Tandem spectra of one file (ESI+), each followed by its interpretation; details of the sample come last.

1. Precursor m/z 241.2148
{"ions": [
  {"mz": 85.1016, "ab": 5, "label": "C6H13+ (C9H16O2 lost)"},
  {"mz": 95.0851, "ab": 7, "label": "C7H11+ (C8H18O2 lost)"},
  {"mz": 109.1000, "ab": 6, "label": "C8H13+ (C7H16O2 lost)"},
  {"mz": 111.0798, "ab": 7, "label": "C7H11O+ (C8H18O lost)"},
  {"mz": 111.1173, "ab": 6, "label": "C8H15+ (C7H14O2 lost)"},
  {"mz": 115.0750, "ab": 9, "label": "C6H11O2+ (C9H18 lost)"},
  {"mz": 121.1013, "ab": 11, "label": "C9H13+ (C6H16O2 lost)"},
  {"mz": 123.1168, "ab": 6, "label": "C9H15+ (C6H14O2 lost)"},
  {"mz": 125.0951, "ab": 7, "label": "C8H13O+ (C7H16O lost)"},
  {"mz": 139.1129, "ab": 11, "label": "C9H15O+ (C6H14O lost)"},
  {"mz": 149.1338, "ab": 5},
  {"mz": 153.1275, "ab": 8, "label": "C10H17O+ (C5H12O lost)"},
  {"mz": 157.1243, "ab": 6},
  {"mz": 163.1479, "ab": 11, "label": "C12H19+ (C3H10O2 lost)"},
  {"mz": 167.1440, "ab": 8, "label": "C11H19O+ (C4H10O lost)"},
  {"mz": 171.1357, "ab": 7},
  {"mz": 185.1526, "ab": 9, "label": "C11H21O2+ (C4H8 lost)"},
  {"mz": 205.1957, "ab": 60, "label": "C15H25+ (2 H2O lost)"},
  {"mz": 206.1985, "ab": 12},
  {"mz": 223.2064, "ab": 100, "label": "C15H27O+ (H2O lost)"},
  {"mz": 224.2100, "ab": 12},
  {"mz": 241.2162, "ab": 56, "label": "C15H29O2+ (precursor)"}
]}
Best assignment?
Composition C15H29O2+; not identified further. Retention time: 6.9 min.

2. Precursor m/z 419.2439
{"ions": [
  {"mz": 255.2321, "ab": 13, "label": "C16H31O2+ (C3H9NaO4S lost)"},
  {"mz": 339.2855, "ab": 100, "label": "C19H40NaO3+ (SO3 lost)"},
  {"mz": 340.2894, "ab": 17},
  {"mz": 419.2449, "ab": 8, "label": "C19H40NaO6S+ (precursor)"}
]}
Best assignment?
Likely formula C19H40O6S ([M+Na]+, ion C19H40NaO6S+). Class: Organic sulfuric acids and derivatives. Retention time: 7.0 min.
Possible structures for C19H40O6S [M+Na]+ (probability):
  2-(2-pentadecoxyethoxy)ethyl hydrogen sulfate, CCCCCCCCCCCCCCCOCCOCCOS(=O)(=O)O, p=20%
  1,3-bis(2-ethylhexoxy)propan-2-yl hydrogen sulfate, CCCCC(CC)COCC(COCC(CC)CCCC)OS(=O)(=O)O, p=7%
  [(2R)-3-hexadecoxy-2-hydroxypropyl] hydrogen sulfate, CCCCCCCCCCCCCCCCOCC(O)COS(=O)(=O)O, p=6%
  1,3-bis(6-methylheptoxy)propan-2-yl hydrogen sulfate, CC(C)CCCCCOCC(COCCCCCC(C)C)OS(=O)(=O)O, p=5%
  something else, p=62%

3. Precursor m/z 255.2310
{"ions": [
  {"mz": 95.0850, "ab": 8, "label": "C7H11+ (C9H20O2 lost)"},
  {"mz": 97.1003, "ab": 9, "label": "C7H13+ (C9H18O2 lost)"},
  {"mz": 107.0844, "ab": 7, "label": "C8H11+ (C8H20O2 lost)"},
  {"mz": 111.0799, "ab": 9, "label": "C7H11O+ (C9H20O lost)"},
  {"mz": 115.0748, "ab": 7, "label": "C6H11O2+ (C10H20 lost)"},
  {"mz": 125.0955, "ab": 9, "label": "C8H13O+ (C8H18O lost)"},
  {"mz": 129.0908, "ab": 10, "label": "C7H13O2+ (C9H18 lost)"},
  {"mz": 139.1120, "ab": 14, "label": "C9H15O+ (C7H16O lost)"},
  {"mz": 143.1060, "ab": 13, "label": "C8H15O2+ (C8H16 lost)"},
  {"mz": 149.1315, "ab": 11},
  {"mz": 153.1274, "ab": 11, "label": "C10H17O+ (C6H14O lost)"},
  {"mz": 157.1223, "ab": 12, "label": "C9H17O2+ (C7H14 lost)"},
  {"mz": 163.1481, "ab": 12},
  {"mz": 167.1426, "ab": 17, "label": "C11H19O+ (C5H12O lost)"},
  {"mz": 171.1379, "ab": 17, "label": "C10H19O2+ (C6H12 lost)"},
  {"mz": 181.1584, "ab": 10, "label": "C12H21O+ (C4H10O lost)"},
  {"mz": 185.1534, "ab": 12, "label": "C11H21O2+ (C5H10 lost)"},
  {"mz": 199.1657, "ab": 9},
  {"mz": 219.2101, "ab": 53, "label": "C16H27+ (2 H2O lost)"},
  {"mz": 237.2203, "ab": 100, "label": "C16H29O+ (H2O lost)"},
  {"mz": 238.2257, "ab": 15},
  {"mz": 255.2316, "ab": 59, "label": "C16H31O2+ (precursor)"}
]}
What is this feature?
Composition C16H31O2+; not identified further. Retention time: 7.2 min.

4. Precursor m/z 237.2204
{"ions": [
  {"mz": 81.0705, "ab": 3, "label": "C6H9+ (C10H20O lost)"},
  {"mz": 93.0699, "ab": 4, "label": "C7H9+ (C9H20O lost)"},
  {"mz": 95.0853, "ab": 3, "label": "C7H11+ (C9H18O lost)"},
  {"mz": 97.0988, "ab": 2},
  {"mz": 109.1012, "ab": 3, "label": "C8H13+ (C8H16O lost)"},
  {"mz": 110.1068, "ab": 3},
  {"mz": 111.1204, "ab": 3},
  {"mz": 121.0981, "ab": 3},
  {"mz": 123.1168, "ab": 3, "label": "C9H15+ (C7H14O lost)"},
  {"mz": 125.1243, "ab": 3},
  {"mz": 133.0854, "ab": 3},
  {"mz": 135.1192, "ab": 3},
  {"mz": 137.1324, "ab": 4, "label": "C10H17+ (C6H12O lost)"},
  {"mz": 149.1313, "ab": 5, "label": "C11H17+ (C5H12O lost)"},
  {"mz": 152.1475, "ab": 3},
  {"mz": 153.1581, "ab": 3},
  {"mz": 163.1460, "ab": 6},
  {"mz": 177.1623, "ab": 5, "label": "C13H21+ (C3H8O lost)"},
  {"mz": 181.1569, "ab": 4},
  {"mz": 193.2010, "ab": 3},
  {"mz": 219.2095, "ab": 25, "label": "C16H27+ (H2O lost)"},
  {"mz": 237.2216, "ab": 100, "label": "C16H29O+ (precursor)"}
]}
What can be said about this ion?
Composition C16H29O+; not identified further. Retention time: 7.2 min.

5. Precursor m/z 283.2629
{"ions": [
  {"mz": 93.0719, "ab": 8},
  {"mz": 95.0873, "ab": 7},
  {"mz": 97.1029, "ab": 9},
  {"mz": 109.1009, "ab": 10, "label": "C8H13+ (C10H22O2 lost)"},
  {"mz": 121.1041, "ab": 6},
  {"mz": 135.1165, "ab": 12, "label": "C10H15+ (C8H20O2 lost)"},
  {"mz": 137.1317, "ab": 6, "label": "C10H17+ (C8H18O2 lost)"},
  {"mz": 141.1296, "ab": 6},
  {"mz": 156.1396, "ab": 5},
  {"mz": 167.1456, "ab": 7},
  {"mz": 207.2115, "ab": 15, "label": "C15H27+ (C3H8O2 lost)"},
  {"mz": 219.2096, "ab": 15, "label": "C16H27+ (C2H8O2 lost)"},
  {"mz": 225.2207, "ab": 20, "label": "C15H29O+ (C3H6O lost)"},
  {"mz": 237.2203, "ab": 28, "label": "C16H29O+ (C2H6O lost)"},
  {"mz": 238.2203, "ab": 6},
  {"mz": 243.2313, "ab": 100, "label": "C15H31O2+ (C3H4 lost)"},
  {"mz": 244.2328, "ab": 10},
  {"mz": 247.2427, "ab": 5, "label": "C18H31+ (2 H2O lost)"},
  {"mz": 261.2425, "ab": 19},
  {"mz": 265.2537, "ab": 19, "label": "C18H33O+ (H2O lost)"},
  {"mz": 266.2550, "ab": 7},
  {"mz": 283.2628, "ab": 52, "label": "C18H35O2+ (precursor)"}
]}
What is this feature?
Composition C18H35O2+; not identified further. Class: Fatty Acyls. Retention time: 7.2 min.

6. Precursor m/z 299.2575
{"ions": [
  {"mz": 97.0665, "ab": 9},
  {"mz": 97.0989, "ab": 7},
  {"mz": 113.1003, "ab": 6},
  {"mz": 121.1008, "ab": 8, "label": "C9H13+ (C9H22O3 lost)"},
  {"mz": 135.1155, "ab": 14, "label": "C10H15+ (C8H20O3 lost)"},
  {"mz": 137.1333, "ab": 9, "label": "C10H17+ (C8H18O3 lost)"},
  {"mz": 149.1278, "ab": 11},
  {"mz": 153.1266, "ab": 10, "label": "C10H17O+ (C8H18O2 lost)"},
  {"mz": 163.1475, "ab": 6, "label": "C12H19+ (C6H16O3 lost)"},
  {"mz": 165.1244, "ab": 5},
  {"mz": 171.1353, "ab": 5},
  {"mz": 219.2109, "ab": 40, "label": "C16H27+ (C2H8O3 lost)"},
  {"mz": 220.2124, "ab": 7},
  {"mz": 237.2220, "ab": 100, "label": "C16H29O+ (C2H6O2 lost)"},
  {"mz": 238.2243, "ab": 11},
  {"mz": 253.2206, "ab": 5},
  {"mz": 256.2386, "ab": 9},
  {"mz": 271.2256, "ab": 62, "label": "C16H31O3+ (C2H4 lost)"},
  {"mz": 272.2313, "ab": 22},
  {"mz": 283.2598, "ab": 33},
  {"mz": 285.2365, "ab": 5},
  {"mz": 299.2555, "ab": 60}
]}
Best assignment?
Composition C18H35O3+; not identified further. Retention time: 7.3 min.

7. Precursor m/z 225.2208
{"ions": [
  {"mz": 81.0687, "ab": 19, "label": "C6H9+ (C9H20O lost)"},
  {"mz": 85.0613, "ab": 15},
  {"mz": 95.0858, "ab": 100, "label": "C7H11+ (C8H18O lost)"},
  {"mz": 96.0883, "ab": 11},
  {"mz": 97.0629, "ab": 16},
  {"mz": 97.1021, "ab": 33, "label": "C7H13+ (C8H16O lost)"},
  {"mz": 109.1011, "ab": 92, "label": "C8H13+ (C7H16O lost)"},
  {"mz": 110.1091, "ab": 14},
  {"mz": 111.1195, "ab": 23},
  {"mz": 111.9407, "ab": 7},
  {"mz": 113.0978, "ab": 17},
  {"mz": 123.1155, "ab": 28, "label": "C9H15+ (C6H14O lost)"},
  {"mz": 125.1260, "ab": 18},
  {"mz": 137.1289, "ab": 50},
  {"mz": 151.1481, "ab": 17, "label": "C11H19+ (C4H10O lost)"},
  {"mz": 177.1617, "ab": 15},
  {"mz": 206.1142, "ab": 12},
  {"mz": 207.2099, "ab": 30, "label": "C15H27+ (H2O lost)"},
  {"mz": 208.1470, "ab": 11},
  {"mz": 208.1707, "ab": 8},
  {"mz": 225.2228, "ab": 33, "label": "C15H29O+ (precursor)"}
]}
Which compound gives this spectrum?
Composition C15H29O+; not identified further. Retention time: 7.3 min.

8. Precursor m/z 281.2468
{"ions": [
  {"mz": 93.0699, "ab": 13, "label": "C7H9+ (C11H24O2 lost)"},
  {"mz": 95.0842, "ab": 13, "label": "C7H11+ (C11H22O2 lost)"},
  {"mz": 97.1017, "ab": 34, "label": "C7H13+ (C11H20O2 lost)"},
  {"mz": 109.0983, "ab": 22},
  {"mz": 111.1177, "ab": 28, "label": "C8H15+ (C10H18O2 lost)"},
  {"mz": 121.1017, "ab": 14, "label": "C9H13+ (C9H20O2 lost)"},
  {"mz": 125.1292, "ab": 19},
  {"mz": 133.1014, "ab": 13, "label": "C10H13+ (C8H20O2 lost)"},
  {"mz": 139.1122, "ab": 14, "label": "C9H15O+ (C9H18O lost)"},
  {"mz": 161.1310, "ab": 22},
  {"mz": 165.1255, "ab": 29},
  {"mz": 175.1446, "ab": 21},
  {"mz": 179.1389, "ab": 13},
  {"mz": 193.1584, "ab": 24, "label": "C13H21O+ (C5H12O lost)"},
  {"mz": 199.1716, "ab": 11},
  {"mz": 207.1663, "ab": 11},
  {"mz": 221.2274, "ab": 22, "label": "C16H29+ (C2H4O2 lost)"},
  {"mz": 245.2229, "ab": 44},
  {"mz": 246.2262, "ab": 14},
  {"mz": 263.2368, "ab": 100, "label": "C18H31O+ (H2O lost)"},
  {"mz": 264.2393, "ab": 21},
  {"mz": 281.2497, "ab": 42, "label": "C18H33O2+ (precursor)"}
]}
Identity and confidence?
Composition C18H33O2+; not identified further. Class: Fatty Acyls. Retention time: 7.4 min.

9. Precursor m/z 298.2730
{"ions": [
  {"mz": 239.2366, "ab": 45, "label": "C16H31O+ (C2H5NO lost)"},
  {"mz": 240.2373, "ab": 4},
  {"mz": 257.2463, "ab": 100, "label": "C16H33O2+ (C2H3N lost)"},
  {"mz": 258.2518, "ab": 14},
  {"mz": 275.2570, "ab": 17}
]}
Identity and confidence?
Composition C18H36NO2+; not identified further. Retention time: 7.6 min.

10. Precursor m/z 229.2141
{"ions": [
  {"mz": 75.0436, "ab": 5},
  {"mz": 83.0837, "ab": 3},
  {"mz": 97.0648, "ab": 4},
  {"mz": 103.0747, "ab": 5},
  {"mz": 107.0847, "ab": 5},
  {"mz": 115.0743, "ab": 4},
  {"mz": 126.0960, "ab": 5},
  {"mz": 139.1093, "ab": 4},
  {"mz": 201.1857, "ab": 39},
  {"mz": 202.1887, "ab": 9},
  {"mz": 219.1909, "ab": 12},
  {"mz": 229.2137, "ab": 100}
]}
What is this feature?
No annotation. Retention time: 7.6 min.

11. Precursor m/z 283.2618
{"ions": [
  {"mz": 88.0744, "ab": 10},
  {"mz": 97.0592, "ab": 11},
  {"mz": 125.0966, "ab": 13, "label": "C8H13O+ (C10H22O lost)"},
  {"mz": 129.0915, "ab": 12, "label": "C7H13O2+ (C11H22 lost)"},
  {"mz": 135.1169, "ab": 15, "label": "C10H15+ (C8H20O2 lost)"},
  {"mz": 139.1101, "ab": 27},
  {"mz": 149.1295, "ab": 27},
  {"mz": 153.1310, "ab": 13},
  {"mz": 157.1216, "ab": 19, "label": "C9H17O2+ (C9H18 lost)"},
  {"mz": 167.1427, "ab": 11, "label": "C11H19O+ (C7H16O lost)"},
  {"mz": 177.1636, "ab": 12},
  {"mz": 181.1571, "ab": 41, "label": "C12H21O+ (C6H14O lost)"},
  {"mz": 185.1486, "ab": 19},
  {"mz": 191.1782, "ab": 10},
  {"mz": 195.1785, "ab": 14},
  {"mz": 199.1689, "ab": 16, "label": "C12H23O2+ (C6H12 lost)"},
  {"mz": 209.1873, "ab": 24},
  {"mz": 247.2415, "ab": 100, "label": "C18H31+ (2 H2O lost)"},
  {"mz": 248.2449, "ab": 14},
  {"mz": 265.2526, "ab": 70, "label": "C18H33O+ (H2O lost)"},
  {"mz": 266.2607, "ab": 22},
  {"mz": 283.2605, "ab": 60, "label": "C18H35O2+ (precursor)"}
]}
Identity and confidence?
Composition C18H35O2+; not identified further. Retention time: 7.7 min.

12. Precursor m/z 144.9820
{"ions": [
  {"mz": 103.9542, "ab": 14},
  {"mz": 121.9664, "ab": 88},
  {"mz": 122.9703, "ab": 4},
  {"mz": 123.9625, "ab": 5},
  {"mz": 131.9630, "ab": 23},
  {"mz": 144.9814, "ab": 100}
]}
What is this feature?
Unknown. Retention time: 7.7 min.

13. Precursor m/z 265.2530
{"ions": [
  {"mz": 81.0701, "ab": 3, "label": "C6H9+ (C12H24O lost)"},
  {"mz": 91.0523, "ab": 3},
  {"mz": 93.0713, "ab": 5},
  {"mz": 95.0809, "ab": 2},
  {"mz": 96.0869, "ab": 2},
  {"mz": 97.0643, "ab": 2, "label": "C6H9O+ (C12H24 lost)"},
  {"mz": 97.1002, "ab": 3, "label": "C7H13+ (C11H20O lost)"},
  {"mz": 107.0846, "ab": 3, "label": "C8H11+ (C10H22O lost)"},
  {"mz": 111.0827, "ab": 3},
  {"mz": 121.1065, "ab": 3},
  {"mz": 125.1012, "ab": 4},
  {"mz": 136.1260, "ab": 3},
  {"mz": 137.1235, "ab": 3},
  {"mz": 149.0506, "ab": 2},
  {"mz": 149.1366, "ab": 2},
  {"mz": 163.1440, "ab": 4},
  {"mz": 164.1549, "ab": 3},
  {"mz": 191.1789, "ab": 2, "label": "C14H23+ (C4H10O lost)"},
  {"mz": 219.2169, "ab": 3},
  {"mz": 247.2406, "ab": 25, "label": "C18H31+ (H2O lost)"},
  {"mz": 248.2478, "ab": 7},
  {"mz": 265.2523, "ab": 100, "label": "C18H33O+ (precursor)"}
]}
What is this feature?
Composition C18H33O+; not identified further. Retention time: 7.8 min.

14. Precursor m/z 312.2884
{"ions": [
  {"mz": 95.0841, "ab": 7, "label": "C7H11+"},
  {"mz": 97.0972, "ab": 5},
  {"mz": 103.0768, "ab": 6},
  {"mz": 107.0893, "ab": 5},
  {"mz": 109.1022, "ab": 9, "label": "C8H13+"},
  {"mz": 111.1141, "ab": 7},
  {"mz": 121.0996, "ab": 6},
  {"mz": 135.1205, "ab": 5},
  {"mz": 227.2345, "ab": 5},
  {"mz": 235.2403, "ab": 7, "label": "C17H31+ (C2H7NO2 lost)"},
  {"mz": 236.2466, "ab": 4},
  {"mz": 253.2523, "ab": 13, "label": "C17H33O+ (C2H5NO lost)"},
  {"mz": 270.2770, "ab": 7, "label": "C17H36NO+ (C2H2O lost)"},
  {"mz": 271.2625, "ab": 100, "label": "C17H35O2+ (C2H3N lost)"},
  {"mz": 272.2678, "ab": 25},
  {"mz": 273.2673, "ab": 5},
  {"mz": 289.2038, "ab": 6},
  {"mz": 289.2737, "ab": 6},
  {"mz": 292.2731, "ab": 6},
  {"mz": 293.2010, "ab": 6},
  {"mz": 293.2833, "ab": 6},
  {"mz": 312.2891, "ab": 4, "label": "C19H38NO2+ (precursor)"}
]}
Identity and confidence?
Composition C19H38NO2+; not identified further. Retention time: 7.9 min.

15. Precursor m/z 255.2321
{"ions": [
  {"mz": 87.0857, "ab": 5},
  {"mz": 95.0866, "ab": 12, "label": "C7H11+ (C9H20O2 lost)"},
  {"mz": 97.0631, "ab": 13},
  {"mz": 107.0883, "ab": 6},
  {"mz": 109.0980, "ab": 4},
  {"mz": 111.1214, "ab": 5},
  {"mz": 113.0979, "ab": 8},
  {"mz": 115.0736, "ab": 5},
  {"mz": 117.0905, "ab": 4, "label": "C6H13O2+ (C10H18 lost)"},
  {"mz": 123.1164, "ab": 6, "label": "C9H15+ (C7H16O2 lost)"},
  {"mz": 125.0935, "ab": 9},
  {"mz": 125.1375, "ab": 6},
  {"mz": 135.1170, "ab": 16, "label": "C10H15+ (C6H16O2 lost)"},
  {"mz": 167.1413, "ab": 10},
  {"mz": 191.1782, "ab": 37, "label": "C14H23+ (C2H8O2 lost)"},
  {"mz": 199.1735, "ab": 6},
  {"mz": 205.1947, "ab": 12, "label": "C15H25+ (CH6O2 lost)"},
  {"mz": 209.1881, "ab": 49, "label": "C14H25O+ (C2H6O lost)"},
  {"mz": 210.1937, "ab": 9},
  {"mz": 223.2068, "ab": 20, "label": "C15H27O+ (CH4O lost)"},
  {"mz": 236.2481, "ab": 5},
  {"mz": 255.2307, "ab": 100, "label": "C16H31O2+ (precursor)"}
]}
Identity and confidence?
Composition C16H31O2+; not identified further. Class: Fatty Acyls. Possibly formed in the source. Retention time: 7.9 min.

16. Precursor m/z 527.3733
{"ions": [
  {"mz": 95.0838, "ab": 12},
  {"mz": 109.1006, "ab": 20, "label": "C8H13+"},
  {"mz": 121.1026, "ab": 9},
  {"mz": 123.1164, "ab": 10, "label": "C9H15+"},
  {"mz": 137.0975, "ab": 13},
  {"mz": 151.1092, "ab": 27},
  {"mz": 175.1495, "ab": 33},
  {"mz": 187.1453, "ab": 29},
  {"mz": 189.1636, "ab": 16, "label": "C14H21+"},
  {"mz": 199.1458, "ab": 9},
  {"mz": 201.1633, "ab": 26, "label": "C15H21+"},
  {"mz": 269.2245, "ab": 13, "label": "C20H29+"},
  {"mz": 311.2894, "ab": 10},
  {"mz": 329.2450, "ab": 32, "label": "C22H33O2+ (C11H18O3 lost)"},
  {"mz": 330.2482, "ab": 9},
  {"mz": 357.2375, "ab": 24},
  {"mz": 407.3284, "ab": 27, "label": "C29H43O+ (C4H8O4 lost)"},
  {"mz": 408.3290, "ab": 11},
  {"mz": 449.3397, "ab": 61, "label": "C31H45O2+ (C2H6O3 lost)"},
  {"mz": 450.3436, "ab": 9},
  {"mz": 467.3519, "ab": 100, "label": "C31H47O3+ (C2H4O2 lost)"},
  {"mz": 468.3568, "ab": 49}
]}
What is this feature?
Composition C33H51O5+; not identified further. Retention time: 8.0 min.
Possible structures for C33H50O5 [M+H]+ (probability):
  COC(=O)C12CCC3(C)C(=CCC4C5(C)CCC(=O)C(C)(C)C5CCC43C)C1CC(C)(C)C(OC(C)=O)C2, p=6%
  COC(=O)C12CCC(C)=C(C=CC34OC3(C)CCC3C(C)(C)C(OC(C)=O)CCC34C)C1CC(C)(C)CC2, p=5%
  something else, p=89%

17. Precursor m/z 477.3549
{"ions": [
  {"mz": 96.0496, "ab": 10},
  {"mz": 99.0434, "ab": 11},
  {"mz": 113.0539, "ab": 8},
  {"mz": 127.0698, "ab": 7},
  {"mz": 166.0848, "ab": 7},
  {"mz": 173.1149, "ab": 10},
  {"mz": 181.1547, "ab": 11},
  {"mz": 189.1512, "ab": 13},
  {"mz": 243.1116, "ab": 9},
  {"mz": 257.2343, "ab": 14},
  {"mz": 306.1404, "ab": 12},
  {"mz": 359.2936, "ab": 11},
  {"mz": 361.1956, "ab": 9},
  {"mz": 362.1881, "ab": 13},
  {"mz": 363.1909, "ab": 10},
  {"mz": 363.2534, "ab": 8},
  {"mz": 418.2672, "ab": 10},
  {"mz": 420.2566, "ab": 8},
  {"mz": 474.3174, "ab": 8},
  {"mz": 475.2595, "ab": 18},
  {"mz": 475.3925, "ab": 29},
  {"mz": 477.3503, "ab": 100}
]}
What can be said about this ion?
Unknown. Retention time: 8.5 min.

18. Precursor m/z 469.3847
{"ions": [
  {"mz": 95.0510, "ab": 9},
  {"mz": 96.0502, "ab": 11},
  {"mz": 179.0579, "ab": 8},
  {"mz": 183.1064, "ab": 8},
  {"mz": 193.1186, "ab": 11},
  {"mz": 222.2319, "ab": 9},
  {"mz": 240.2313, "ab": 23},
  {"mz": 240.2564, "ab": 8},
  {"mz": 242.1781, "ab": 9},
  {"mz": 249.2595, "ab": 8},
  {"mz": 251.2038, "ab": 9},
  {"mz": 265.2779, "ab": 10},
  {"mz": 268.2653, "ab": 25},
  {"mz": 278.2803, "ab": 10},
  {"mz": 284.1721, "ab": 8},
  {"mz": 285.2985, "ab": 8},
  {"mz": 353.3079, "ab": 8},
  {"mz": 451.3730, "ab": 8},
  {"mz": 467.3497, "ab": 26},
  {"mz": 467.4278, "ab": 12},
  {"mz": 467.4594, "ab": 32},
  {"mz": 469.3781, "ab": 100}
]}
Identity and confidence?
Unknown. Retention time: 8.6 min.

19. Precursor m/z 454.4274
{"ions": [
  {"mz": 153.0552, "ab": 8},
  {"mz": 156.1873, "ab": 5},
  {"mz": 163.1160, "ab": 6},
  {"mz": 170.1261, "ab": 5},
  {"mz": 177.1343, "ab": 7},
  {"mz": 197.2267, "ab": 7, "label": "C14H29+"},
  {"mz": 216.1933, "ab": 5},
  {"mz": 226.2163, "ab": 100, "label": "C14H28NO+"},
  {"mz": 228.0884, "ab": 6},
  {"mz": 228.2276, "ab": 5},
  {"mz": 244.2272, "ab": 27, "label": "C14H30NO2+"},
  {"mz": 245.2257, "ab": 7, "label": "C18H29+"},
  {"mz": 254.2489, "ab": 26, "label": "C16H32NO+"},
  {"mz": 255.2580, "ab": 5},
  {"mz": 256.2683, "ab": 6},
  {"mz": 272.2660, "ab": 7},
  {"mz": 273.2700, "ab": 7},
  {"mz": 341.2052, "ab": 6},
  {"mz": 383.2196, "ab": 5},
  {"mz": 435.2961, "ab": 5},
  {"mz": 452.4830, "ab": 81},
  {"mz": 454.4256, "ab": 22, "label": "C28H56NO3+ (precursor)"}
]}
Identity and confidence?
Likely formula C28H55NO3 ([M+H]+, ion C28H56NO3+). Class: Fatty Acyls. Retention time: 9.2 min.
Possible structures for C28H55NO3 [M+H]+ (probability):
  CCCCCCCCCCCCCC(=O)OCCNC(=O)CCCCCCCCCCC (in silico), p=16%
  N-dodecanoyl-N-(2-hydroxyethyl)tetradecanamide, CCCCCCCCCCCCCC(=O)N(CCO)C(=O)CCCCCCCCCCC, p=4%
  something else, p=80%

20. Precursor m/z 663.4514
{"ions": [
  {"mz": 117.0926, "ab": 1},
  {"mz": 176.1391, "ab": 2},
  {"mz": 251.0513, "ab": 3},
  {"mz": 283.2630, "ab": 2},
  {"mz": 295.1851, "ab": 2},
  {"mz": 307.1120, "ab": 6},
  {"mz": 327.0801, "ab": 12},
  {"mz": 328.0844, "ab": 1},
  {"mz": 383.1387, "ab": 17, "label": "C22H24O4P+"},
  {"mz": 384.1475, "ab": 5},
  {"mz": 385.1438, "ab": 2},
  {"mz": 439.2048, "ab": 30, "label": "C26H32O4P+"},
  {"mz": 440.2054, "ab": 6},
  {"mz": 495.2650, "ab": 31, "label": "C30H40O4P+ (C12H24 lost)"},
  {"mz": 496.2701, "ab": 11},
  {"mz": 497.2734, "ab": 2},
  {"mz": 551.3278, "ab": 28, "label": "C34H48O4P+ (C8H16 lost)"},
  {"mz": 552.3328, "ab": 11},
  {"mz": 607.3898, "ab": 27, "label": "C38H56O4P+ (C4H8 lost)"},
  {"mz": 608.3997, "ab": 7},
  {"mz": 609.4013, "ab": 2},
  {"mz": 663.4544, "ab": 100, "label": "C42H64O4P+ (precursor)"}
]}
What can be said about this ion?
[M+H]+, C42H63O4P, CC(C)(C)c1ccc(OP(=O)(Oc2ccc(C(C)(C)C)cc2C(C)(C)C)Oc2ccc(C(C)(C)C)cc2C(C)(C)C)c(C(C)(C)C)c1, Tris(2,4-di-tert-butylphenyl)phosphate [level 2]. Class: Organic phosphoric acids and derivatives. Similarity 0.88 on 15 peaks. Retention time: 9.2 min.

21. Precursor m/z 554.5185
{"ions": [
  {"mz": 97.1037, "ab": 5},
  {"mz": 177.1088, "ab": 5},
  {"mz": 211.1304, "ab": 5},
  {"mz": 250.2528, "ab": 11, "label": "C17H32N+"},
  {"mz": 252.2689, "ab": 31, "label": "C17H34N+"},
  {"mz": 253.2759, "ab": 7},
  {"mz": 264.2672, "ab": 94, "label": "C18H34N+"},
  {"mz": 265.2683, "ab": 21},
  {"mz": 282.2799, "ab": 10, "label": "C18H36NO+"},
  {"mz": 300.3011, "ab": 5},
  {"mz": 473.4829, "ab": 5},
  {"mz": 489.4809, "ab": 5},
  {"mz": 506.5028, "ab": 8},
  {"mz": 507.5035, "ab": 5},
  {"mz": 508.4771, "ab": 4},
  {"mz": 518.4869, "ab": 18},
  {"mz": 519.5047, "ab": 7},
  {"mz": 536.4991, "ab": 100, "label": "C34H66NO3+ (H2O lost)"},
  {"mz": 537.5057, "ab": 43},
  {"mz": 538.5239, "ab": 5},
  {"mz": 538.5444, "ab": 5},
  {"mz": 539.5289, "ab": 5}
]}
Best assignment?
Likely formula C34H67NO4 ([M+H]+, ion C34H68NO4+). Class: Organooxygen compounds. Retention time: 9.5 min.

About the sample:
Sample origin: Homo sapiens
MS platform: maXis
Preparation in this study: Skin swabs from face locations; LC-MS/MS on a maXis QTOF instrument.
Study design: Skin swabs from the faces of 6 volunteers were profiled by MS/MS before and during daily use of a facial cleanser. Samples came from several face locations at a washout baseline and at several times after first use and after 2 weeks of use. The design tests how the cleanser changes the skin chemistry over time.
Time: day 1, 24 hours after first use
Treatment: Colgate facial cleanser
Material: facial skin swab
Project: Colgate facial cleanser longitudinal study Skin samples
Tags: Facial cleanser, skin, temporal
